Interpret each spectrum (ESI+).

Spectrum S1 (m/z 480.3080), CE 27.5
strong (>30%): 339.2887 [C21H39O3+]
medium (5-30%): 62.0602 [C2H8NO+] 95.0853 [C7H11+] 155.0102 [C3H8O5P+] 184.0733 265.2518 [C18H33O+] 308.2940 [C20H38NO+] 340.2923
weak (<5%): 81.0698 [C6H9+] 121.1009
Call: The ion is C23H47NO7P+. Class: Glycerophospholipids.

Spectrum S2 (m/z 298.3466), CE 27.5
strong (>30%): 298.3460 [C20H44N+ (precursor)]
weak (<5%): 69.0697 [C5H9+] 73.0281 74.0963 [C4H12N+] 87.0439
Call: The ion is C20H44N+. Class: Organonitrogen compounds.

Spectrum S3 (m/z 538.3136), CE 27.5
strong (>30%): 397.2942 [C23H41O5+]
medium (5-30%): 57.0701 [C4H9+] 85.0283 [C4H5O2+] 95.0854 [C7H11+] 398.2978
weak (<5%): 71.0855 [C5H11+] 81.0697 [C6H9+] 83.0854 [C6H11+] 85.1010 [C6H13+] 159.0648 [C7H11O4+]
Call: The ion is C25H49NO9P+. Class: Glycerophospholipids.

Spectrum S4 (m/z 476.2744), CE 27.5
strong (>30%): 415.2212 [C19H37NaO6P+ (C2H7NO lost)] 433.2320 [C19H39NaO7P+ (C2H5N lost)]
medium (5-30%): 68.9300 74.0963 120.9659 184.0732 195.0030 [C3H9NaO6P+] 313.2732 [C19H37O3+] 476.2743 [C21H44NNaO7P+ (precursor)]
Call: Lipid LPE 16:0 (C21H44NO7P, [M+Na]+), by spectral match. Compound class: lysophosphatidylethanolamine.

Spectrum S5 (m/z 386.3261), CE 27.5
strong (>30%): 85.0283 [C4H5O2+] 386.3265 [C22H44NO4+ (precursor)]
medium (5-30%): 60.0809 [C3H10N+] 68.9237 68.9652 327.2527 [C19H35O4+ (C3H9N lost)]
Call: Level 3: CAR 15:0 | C22H43NO4 | [M+H]+.

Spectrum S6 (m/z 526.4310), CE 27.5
strong (>30%): 89.0596 133.0857
medium (5-30%): 104.1069 177.1120 184.0735 327.2008 [C14H31O8+]
Call: C27H60NO8+; most likely C27H56O8 as [M+NH4]+. No structure assigned.
Candidates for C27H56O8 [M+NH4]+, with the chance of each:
  CCCCCCCCCCCCCOCCOCCOCCOCCOCCOCCOCCO: 0.19
  CCCCCCCCCCCC(C)OCCOCCOCCOCCOCCOCCOCCO (in silico): 0.10
  something else: 0.71

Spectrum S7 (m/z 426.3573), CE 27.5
strong (>30%): 85.0283 [C4H5O2+] 426.3571 [C25H48NO4+ (precursor)]
medium (5-30%): 60.0809 [C3H10N+]
weak (<5%): 57.0337 83.0854 86.0316 95.0853 144.1017 265.2523 367.2844
Call: The ion is C25H48NO4+. Class: Fatty Acyls.

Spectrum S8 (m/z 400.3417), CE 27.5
strong (>30%): 85.0283 [C4H5O2+] 400.3414 [C23H46NO4+ (precursor)]
medium (5-30%): 60.0810 [C3H10N+] 341.2679 [C20H37O4+ (C3H9N lost)]
weak (<5%): 57.0337 57.0700 71.0854 86.0316 144.1017 239.2366
Call: The ion is C23H46NO4+.

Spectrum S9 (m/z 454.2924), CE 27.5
strong (>30%): 313.2731 [C19H37O3+]
medium (5-30%): 57.0701 [C4H9+] 62.0602 [C2H8NO+] 71.0854 [C5H11+] 155.0103 [C3H8O5P+] 282.2787 [C18H36NO+] 314.2763
weak (<5%): 85.1010 95.0853 393.2394 [C19H38O6P+ (C2H7NO lost)]
Call: Lipid: LPE 16:0 (C21H44NO7P, [M+H]+). The spectrum gives chain length, not branching or attachment site.

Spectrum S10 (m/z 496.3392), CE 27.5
strong (>30%): 104.1068 [C5H14NO+] 184.0732
medium (5-30%): 60.0809 [C3H10N+] 86.0963 [C5H12N+] 124.9997 [C2H6O4P+] 478.3282 [C24H49NO6P+ (H2O lost)] 496.3391 [C24H51NO7P+ (precursor)]
weak (<5%): 68.9763 68.9947 313.2731
Call: [M+H]+ of LPC 16:0, C24H50NO7P (rule-based lipid annotation).

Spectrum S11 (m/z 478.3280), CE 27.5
strong (>30%): 86.0963 [C5H12N+] 478.3285 [C24H49NO6P+ (precursor)]
medium (5-30%): 71.0728 124.9995 [C2H6O4P+] 163.0157 [C5H8O4P+] 184.0732 419.2566
Call: The ion is C24H49NO6P+. Class: Glycerophospholipids.

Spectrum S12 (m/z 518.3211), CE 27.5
strong (>30%): 104.1068 [C5H14NO+] 459.2476 [C21H41NaO7P+ (C3H9N lost)]
medium (5-30%): 86.0963 [C5H12N+] 146.9814 [C2H5NaO4P+] 313.2727 [C19H37O3+] 518.3209 [C24H50NNaO7P+ (precursor)]
weak (<5%): 60.0809 [C3H10N+] 68.8980 299.0616 460.2498
Call: Lipid LPC 16:0 (C24H50NO7P, [M+Na]+), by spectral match.
